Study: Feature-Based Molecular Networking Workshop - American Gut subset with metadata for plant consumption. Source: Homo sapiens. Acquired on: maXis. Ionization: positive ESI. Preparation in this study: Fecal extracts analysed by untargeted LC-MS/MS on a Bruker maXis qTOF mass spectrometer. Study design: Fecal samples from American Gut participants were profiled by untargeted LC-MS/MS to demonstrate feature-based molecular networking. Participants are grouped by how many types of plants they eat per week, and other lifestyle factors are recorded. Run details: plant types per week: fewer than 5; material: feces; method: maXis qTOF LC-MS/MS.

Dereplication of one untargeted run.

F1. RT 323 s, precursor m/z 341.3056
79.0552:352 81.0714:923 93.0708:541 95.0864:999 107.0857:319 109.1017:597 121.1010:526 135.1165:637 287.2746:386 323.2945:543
Ion C21H41O3+, likely [M+H]+ of C21H40O3; structure open.
Structure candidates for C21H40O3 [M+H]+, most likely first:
- 0.27 henicosa-12,15-diene-1,2,4-triol, CCCCCC=CCC=CCCCCCCCC(O)CC(O)CO
- 0.05 henicosa-12,15-diene-1,2,3-triol, CCCCCC=CCC=CCCCCCCCCC(O)C(O)CO
- 0.68 none of these
Peak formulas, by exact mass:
- 323.2945 C21H39O2+
- 287.2746 C21H35+
- 135.1165 C10H15+
- 121.1010 C9H13+
- 109.1017 C8H13+
- 107.0857 C8H11+
- 95.0864 C7H11+
- 93.0708 C7H9+
- 79.0552 C6H7+

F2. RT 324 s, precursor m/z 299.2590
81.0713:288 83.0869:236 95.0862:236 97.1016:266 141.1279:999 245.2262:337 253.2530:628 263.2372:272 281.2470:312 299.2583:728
Composition C18H35O3+; not identified further. Likely class: Fatty Acyls.
Peak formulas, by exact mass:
- 299.2583 C18H35O3+ precursor
- 281.2470 C18H33O2+
- 263.2372 C18H31O+
- 253.2530 C17H33O+
- 245.2262 C18H29+
- 141.1279 C9H17O+
- 97.1016 C7H13+
- 95.0862 C7H11+
- 83.0869 C6H11+
- 81.0713 C6H9+

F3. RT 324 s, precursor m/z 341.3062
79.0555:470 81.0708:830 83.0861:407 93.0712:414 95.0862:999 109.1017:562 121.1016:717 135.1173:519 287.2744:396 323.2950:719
Ion C21H41O3+, likely [M+H]+ of C21H40O3; structure open.
Structure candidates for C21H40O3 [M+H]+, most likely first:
- 0.27 henicosa-12,15-diene-1,2,4-triol, CCCCCC=CCC=CCCCCCCCC(O)CC(O)CO
- 0.05 henicosa-12,15-diene-1,2,3-triol, CCCCCC=CCC=CCCCCCCCCC(O)C(O)CO
- 0.68 none of these
Peak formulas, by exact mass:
- 323.2950 C21H39O2+
- 287.2744 C21H35+
- 135.1173 C10H15+
- 121.1016 C9H13+
- 109.1017 C8H13+
- 95.0862 C7H11+
- 93.0712 C7H9+
- 83.0861 C6H11+
- 81.0708 C6H9+
- 79.0555 C6H7+

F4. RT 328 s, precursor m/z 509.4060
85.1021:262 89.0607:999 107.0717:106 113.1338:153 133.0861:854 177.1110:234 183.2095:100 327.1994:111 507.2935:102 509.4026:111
Ion C27H57O8+, likely [M+H]+ of C27H56O8; structure open. Likely class: Organooxygen compounds.
Structure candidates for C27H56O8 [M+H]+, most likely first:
- 0.13 CCCCCCCCCCCCCOCCOCCOCCOCCOCCOCCOCCO
- 0.09 CC(C)CCCCCCCCCCOCCOCCOCCOCCOCCOCCOCCO
- 0.78 none of these
Peak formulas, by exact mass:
- 509.4026 C27H57O8+ precursor
- 113.1338 C8H17+
- 107.0717 C4H11O3+
- 85.1021 C6H13+

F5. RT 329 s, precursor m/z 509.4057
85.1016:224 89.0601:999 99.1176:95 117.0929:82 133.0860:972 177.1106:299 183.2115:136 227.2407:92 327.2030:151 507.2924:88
Ion C27H57O8+, likely [M+H]+ of C27H56O8; structure open. Likely class: Organooxygen compounds.
Structure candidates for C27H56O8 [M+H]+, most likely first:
- 0.13 CCCCCCCCCCCCCOCCOCCOCCOCCOCCOCCOCCO
- 0.09 CC(C)CCCCCCCCCCOCCOCCOCCOCCOCCOCCOCCO
- 0.78 none of these
Peak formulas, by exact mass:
- 327.2030 C14H31O8+
- 183.2115 C13H27+
- 99.1176 C7H15+
- 85.1016 C6H13+

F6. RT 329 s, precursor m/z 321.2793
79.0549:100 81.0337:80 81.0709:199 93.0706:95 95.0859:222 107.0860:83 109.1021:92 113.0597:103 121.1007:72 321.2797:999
Composition C21H37O2+; not identified further.
Peak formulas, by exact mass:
- 321.2797 C21H37O2+ precursor
- 121.1007 C9H13+
- 113.0597 C6H9O2+
- 109.1021 C8H13+
- 107.0860 C8H11+
- 95.0859 C7H11+
- 93.0706 C7H9+
- 81.0709 C6H9+
- 81.0337 C5H5O+
- 79.0549 C6H7+

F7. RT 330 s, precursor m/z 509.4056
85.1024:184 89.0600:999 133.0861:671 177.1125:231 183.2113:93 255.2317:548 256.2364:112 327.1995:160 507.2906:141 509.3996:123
Ion C27H57O8+, likely [M+H]+ of C27H56O8; structure open.
Structure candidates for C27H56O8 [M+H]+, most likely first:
- 0.20 CCCCCCCCCCCCCOCCOCCOCCOCCOCCOCCOCCO
- 0.05 CC(C)CCCCCCCCCCOCCOCCOCCOCCOCCOCCOCCO
- 0.75 none of these
Peak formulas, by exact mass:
- 255.2317 C16H31O2+
- 183.2113 C13H27+
- 85.1024 C6H13+

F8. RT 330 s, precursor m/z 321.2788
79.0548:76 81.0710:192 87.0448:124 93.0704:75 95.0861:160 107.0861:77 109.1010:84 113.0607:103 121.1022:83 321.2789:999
Composition C21H37O2+; not identified further.
Peak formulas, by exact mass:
- 321.2789 C21H37O2+ precursor
- 121.1022 C9H13+
- 113.0607 C6H9O2+
- 109.1010 C8H13+
- 107.0861 C8H11+
- 95.0861 C7H11+
- 93.0704 C7H9+
- 87.0448 C4H7O2+
- 81.0710 C6H9+
- 79.0548 C6H7+

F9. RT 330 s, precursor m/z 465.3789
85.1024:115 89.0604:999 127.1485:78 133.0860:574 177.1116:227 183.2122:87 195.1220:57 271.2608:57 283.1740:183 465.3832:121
Ion C25H53O7+, likely [M+H]+ of C25H52O7; structure open. Likely class: Organooxygen compounds.
Structure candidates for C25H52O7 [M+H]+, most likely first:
- 0.30 CCCCCCCCCCCCCOCCOCCOCCOCCOCCOCCO
- 0.05 CC(C)CCCCCCCCCCOCCOCCOCCOCCOCCOCCO
- 0.65 none of these
Peak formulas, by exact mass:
- 465.3832 C25H53O7+ precursor
- 283.1740 C12H27O7+
- 195.1220 C8H19O5+
- 183.2122 C13H27+
- 127.1485 C9H19+
- 85.1024 C6H13+

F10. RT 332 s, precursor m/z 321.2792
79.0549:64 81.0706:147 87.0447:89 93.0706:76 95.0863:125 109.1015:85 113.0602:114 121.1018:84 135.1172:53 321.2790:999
Composition C21H37O2+; not identified further.
Peak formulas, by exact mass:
- 321.2790 C21H37O2+ precursor
- 135.1172 C10H15+
- 121.1018 C9H13+
- 113.0602 C6H9O2+
- 109.1015 C8H13+
- 95.0863 C7H11+
- 93.0706 C7H9+
- 87.0447 C4H7O2+
- 81.0706 C6H9+
- 79.0549 C6H7+

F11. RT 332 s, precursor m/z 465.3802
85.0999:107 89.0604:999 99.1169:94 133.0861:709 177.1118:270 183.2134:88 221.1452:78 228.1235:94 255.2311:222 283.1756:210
Ion C25H53O7+, likely [M+H]+ of C25H52O7; structure open. Likely class: Organooxygen compounds.
Structure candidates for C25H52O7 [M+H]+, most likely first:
- 0.30 CCCCCCCCCCCCCOCCOCCOCCOCCOCCOCCO
- 0.05 CC(C)CCCCCCCCCCOCCOCCOCCOCCOCCOCCO
- 0.65 none of these
Peak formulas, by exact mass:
- 283.1756 C12H27O7+
- 255.2311 C16H31O2+
- 99.1169 C7H15+

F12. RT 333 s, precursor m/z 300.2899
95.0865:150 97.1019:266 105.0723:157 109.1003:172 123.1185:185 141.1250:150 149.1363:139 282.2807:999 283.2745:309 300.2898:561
Composition C18H38NO2+; not identified further.
Peak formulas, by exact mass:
- 300.2898 C18H38NO2+ precursor
- 282.2807 C18H36NO+
- 109.1003 C8H13+
- 97.1019 C7H13+
- 95.0865 C7H11+

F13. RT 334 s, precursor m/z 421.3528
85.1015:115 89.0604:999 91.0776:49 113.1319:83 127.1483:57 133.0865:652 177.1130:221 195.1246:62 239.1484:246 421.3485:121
Composition C23H49O6+; not identified further.
Peak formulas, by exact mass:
- 239.1484 C10H23O6+
- 195.1246 C8H19O5+
- 127.1483 C9H19+
- 113.1319 C8H17+
- 85.1015 C6H13+

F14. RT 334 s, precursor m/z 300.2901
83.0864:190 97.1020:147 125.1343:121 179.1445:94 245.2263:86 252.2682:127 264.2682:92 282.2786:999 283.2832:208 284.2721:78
Composition C18H38NO2+; not identified further.
Peak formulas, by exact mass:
- 282.2786 C18H36NO+
- 264.2682 C18H34N+
- 252.2682 C17H34N+
- 97.1020 C7H13+
- 83.0864 C6H11+

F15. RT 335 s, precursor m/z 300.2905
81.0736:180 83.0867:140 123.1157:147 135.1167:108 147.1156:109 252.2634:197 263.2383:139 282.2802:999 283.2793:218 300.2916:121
Composition C18H38NO2+; not identified further.
Peak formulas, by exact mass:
- 300.2916 C18H38NO2+ precursor
- 282.2802 C18H36NO+
- 135.1167 C10H15+
- 83.0867 C6H11+

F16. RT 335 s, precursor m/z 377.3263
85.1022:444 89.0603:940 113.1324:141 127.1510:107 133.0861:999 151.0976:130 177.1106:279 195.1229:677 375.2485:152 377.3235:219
Ion C21H45O5+, likely [M+H]+ of C21H44O5; structure open. Likely class: Organooxygen compounds.
Structure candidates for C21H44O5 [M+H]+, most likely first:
- 0.43 2-[2-[2-(2-tridecoxyethoxy)ethoxy]ethoxy]ethanol, CCCCCCCCCCCCCOCCOCCOCCOCCO
- 0.05 2-[2-[2-[2-(11-methyldodecoxy)ethoxy]ethoxy]ethoxy]ethanol, CC(C)CCCCCCCCCCOCCOCCOCCOCCO
- 0.52 none of these
Peak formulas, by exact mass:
- 377.3235 C21H45O5+ precursor
- 195.1229 C8H19O5+
- 151.0976 C6H15O4+
- 113.1324 C8H17+
- 85.1022 C6H13+

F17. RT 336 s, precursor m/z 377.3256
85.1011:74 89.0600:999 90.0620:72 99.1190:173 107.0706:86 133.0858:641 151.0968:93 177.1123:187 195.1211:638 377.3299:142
Ion C21H45O5+, likely [M+H]+ of C21H44O5; structure open.
Structure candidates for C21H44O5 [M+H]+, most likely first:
- 0.43 2-[2-[2-(2-tridecoxyethoxy)ethoxy]ethoxy]ethanol, CCCCCCCCCCCCCOCCOCCOCCOCCO
- 0.05 2-[2-[2-[2-(11-methyldodecoxy)ethoxy]ethoxy]ethoxy]ethanol, CC(C)CCCCCCCCCCOCCOCCOCCOCCO
- 0.52 none of these
Peak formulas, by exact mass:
- 377.3299 C21H45O5+ precursor
- 151.0968 C6H15O4+
- 107.0706 C4H11O3+
- 85.1011 C6H13+

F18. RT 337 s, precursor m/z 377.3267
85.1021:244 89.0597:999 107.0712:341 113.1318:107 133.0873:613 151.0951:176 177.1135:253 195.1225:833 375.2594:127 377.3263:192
Ion C21H45O5+, likely [M+H]+ of C21H44O5; structure open. Likely class: Organooxygen compounds.
Structure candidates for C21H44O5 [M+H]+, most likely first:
- 0.43 2-[2-[2-(2-tridecoxyethoxy)ethoxy]ethoxy]ethanol, CCCCCCCCCCCCCOCCOCCOCCOCCO
- 0.05 2-[2-[2-[2-(11-methyldodecoxy)ethoxy]ethoxy]ethoxy]ethanol, CC(C)CCCCCCCCCCOCCOCCOCCOCCO
- 0.52 none of these
Peak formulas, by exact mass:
- 377.3263 C21H45O5+ precursor
- 195.1225 C8H19O5+
- 113.1318 C8H17+
- 107.0712 C4H11O3+
- 85.1021 C6H13+

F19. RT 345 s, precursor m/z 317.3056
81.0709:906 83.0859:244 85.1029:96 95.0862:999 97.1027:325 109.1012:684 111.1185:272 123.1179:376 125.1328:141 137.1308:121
Ion C19H41O3+, likely [M+H]+ of C19H40O3; structure open. Likely class: Fatty Acyls.
Peak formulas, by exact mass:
- 125.1328 C9H17+
- 123.1179 C9H15+
- 109.1012 C8H13+
- 95.0862 C7H11+
- 83.0859 C6H11+
- 81.0709 C6H9+

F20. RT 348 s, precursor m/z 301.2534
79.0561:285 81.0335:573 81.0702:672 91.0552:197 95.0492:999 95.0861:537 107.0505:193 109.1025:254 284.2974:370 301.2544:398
Composition C21H33O+; not identified further.
Structure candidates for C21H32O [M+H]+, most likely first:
- 0.16 2-[(1E,8Z,11Z)-heptadeca-1,8,11-trienyl]furan, CCCCCC=CCC=CCCCCCC=Cc1ccco1
- 0.84 none of these
Peak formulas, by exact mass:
- 301.2544 C21H33O+ precursor
- 109.1025 C8H13+
- 107.0505 C7H7O+
- 95.0861 C7H11+
- 95.0492 C6H7O+
- 91.0552 C7H7+
- 81.0702 C6H9+
- 81.0335 C5H5O+

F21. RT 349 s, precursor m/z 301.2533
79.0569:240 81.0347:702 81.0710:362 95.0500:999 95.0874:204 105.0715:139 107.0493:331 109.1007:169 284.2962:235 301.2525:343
Composition C21H33O+; not identified further.
Peak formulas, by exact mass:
- 301.2525 C21H33O+ precursor
- 109.1007 C8H13+
- 107.0493 C7H7O+
- 95.0500 C6H7O+
- 81.0710 C6H9+
- 81.0347 C5H5O+

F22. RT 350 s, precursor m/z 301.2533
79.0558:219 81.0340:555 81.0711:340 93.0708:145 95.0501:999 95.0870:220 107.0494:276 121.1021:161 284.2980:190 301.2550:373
Composition C21H33O+; not identified further.
Structure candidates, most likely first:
- 0.44 2-[(1E,8Z,11Z)-heptadeca-1,8,11-trienyl]furan, CCCCCC=CCC=CCCCCCC=Cc1ccco1 as [M+H]+
- 0.09 1,4-Epoxy-16-hydroxyheneicos-1,3,12,14-tetraene, CCCCCC(O)C=CC=CCCCCCCCc1ccco1 as [M+H-H2O]+
- 0.47 none of these
Peak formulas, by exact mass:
- 301.2550 C21H33O+ precursor
- 121.1021 C9H13+
- 107.0494 C7H7O+
- 95.0501 C6H7O+
- 93.0708 C7H9+
- 81.0711 C6H9+
- 81.0340 C5H5O+

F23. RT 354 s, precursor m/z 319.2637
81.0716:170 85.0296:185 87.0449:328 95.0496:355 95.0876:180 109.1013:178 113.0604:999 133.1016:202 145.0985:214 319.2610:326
Composition C21H35O2+; not identified further.
Peak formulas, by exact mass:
- 319.2610 C21H35O2+ precursor
- 133.1016 C10H13+
- 113.0604 C6H9O2+
- 109.1013 C8H13+
- 95.0496 C6H7O+
- 87.0449 C4H7O2+
- 85.0296 C4H5O2+

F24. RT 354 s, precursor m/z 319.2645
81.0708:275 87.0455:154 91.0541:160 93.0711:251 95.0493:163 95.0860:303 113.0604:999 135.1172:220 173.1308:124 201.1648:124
Composition C21H35O2+; not identified further.
Peak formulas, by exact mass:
- 201.1648 C15H21+
- 135.1172 C10H15+
- 113.0604 C6H9O2+
- 95.0860 C7H11+
- 95.0493 C6H7O+
- 93.0711 C7H9+
- 91.0541 C7H7+
- 87.0455 C4H7O2+
- 81.0708 C6H9+

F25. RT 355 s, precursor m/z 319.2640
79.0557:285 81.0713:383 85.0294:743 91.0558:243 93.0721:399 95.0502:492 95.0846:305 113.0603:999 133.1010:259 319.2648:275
Composition C21H35O2+; not identified further.
Peak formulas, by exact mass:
- 319.2648 C21H35O2+ precursor
- 133.1010 C10H13+
- 113.0603 C6H9O2+
- 95.0846 C7H11+
- 95.0502 C6H7O+
- 85.0294 C4H5O2+
- 81.0713 C6H9+

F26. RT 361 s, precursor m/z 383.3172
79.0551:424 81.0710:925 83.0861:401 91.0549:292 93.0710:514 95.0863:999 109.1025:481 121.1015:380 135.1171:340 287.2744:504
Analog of Avocadene 2-acetate (C=CCCCCCCCCCCCC(O)CC(CO)OC(C)=O); mass difference +54.0470, +C4H6. Formula C23H42O4, [M+H]+. The formula is firmer than the structure.
Peak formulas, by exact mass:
- 287.2744 C21H35+
- 135.1171 C10H15+
- 121.1015 C9H13+
- 109.1025 C8H13+
- 95.0863 C7H11+
- 93.0710 C7H9+
- 91.0549 C7H7+
- 83.0861 C6H11+
- 81.0710 C6H9+
- 79.0551 C6H7+

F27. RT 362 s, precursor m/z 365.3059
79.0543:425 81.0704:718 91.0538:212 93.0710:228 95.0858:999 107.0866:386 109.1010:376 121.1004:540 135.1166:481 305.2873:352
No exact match. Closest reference: Avocadene 1-acetate, C=CCCCCCCCCCCCC(O)CC(O)COC(C)=O ([M+H-H2O]+ 311.2581), shifted by +54.0470 (+C4H6). Ion formula C23H41O3+. The link is tentative.
Peak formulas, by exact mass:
- 135.1166 C10H15+
- 121.1004 C9H13+
- 109.1010 C8H13+
- 107.0866 C8H11+
- 95.0858 C7H11+
- 93.0710 C7H9+
- 91.0538 C7H7+
- 81.0704 C6H9+
- 79.0543 C6H7+

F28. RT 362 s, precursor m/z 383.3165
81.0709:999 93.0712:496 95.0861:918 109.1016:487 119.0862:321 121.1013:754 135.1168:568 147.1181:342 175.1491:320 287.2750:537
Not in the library, but it fragments like Avocadene 2-acetate (C=CCCCCCCCCCCCC(O)CC(CO)OC(C)=O) offset by +54.0470 = +C4H6. So [M+H]+ of C23H42O4. The link is tentative.
Peak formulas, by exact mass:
- 287.2750 C21H35+
- 175.1491 C13H19+
- 147.1181 C11H15+
- 135.1168 C10H15+
- 121.1013 C9H13+
- 109.1016 C8H13+
- 95.0861 C7H11+
- 93.0712 C7H9+
- 81.0709 C6H9+

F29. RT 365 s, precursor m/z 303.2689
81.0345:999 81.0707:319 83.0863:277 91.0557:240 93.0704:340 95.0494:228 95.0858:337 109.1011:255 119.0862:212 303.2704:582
Composition C21H35O+; not identified further.
Structure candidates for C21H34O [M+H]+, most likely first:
- 0.11 2-[(8Z,11Z)-heptadeca-8,11-dienyl]furan, CCCCCC=CCC=CCCCCCCCc1ccco1
- 0.89 none of these
Peak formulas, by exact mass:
- 303.2704 C21H35O+ precursor
- 119.0862 C9H11+
- 109.1011 C8H13+
- 95.0858 C7H11+
- 95.0494 C6H7O+
- 93.0704 C7H9+
- 83.0863 C6H11+
- 81.0707 C6H9+
- 81.0345 C5H5O+

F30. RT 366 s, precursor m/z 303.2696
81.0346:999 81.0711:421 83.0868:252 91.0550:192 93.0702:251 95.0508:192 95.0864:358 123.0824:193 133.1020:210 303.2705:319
Composition C21H35O+; not identified further.
Structure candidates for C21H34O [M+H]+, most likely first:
- 0.11 2-[(8Z,11Z)-heptadeca-8,11-dienyl]furan, CCCCCC=CCC=CCCCCCCCc1ccco1
- 0.89 none of these
Peak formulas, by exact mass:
- 303.2705 C21H35O+ precursor
- 133.1020 C10H13+
- 95.0864 C7H11+
- 93.0702 C7H9+
- 91.0550 C7H7+
- 83.0868 C6H11+
- 81.0711 C6H9+
- 81.0346 C5H5O+
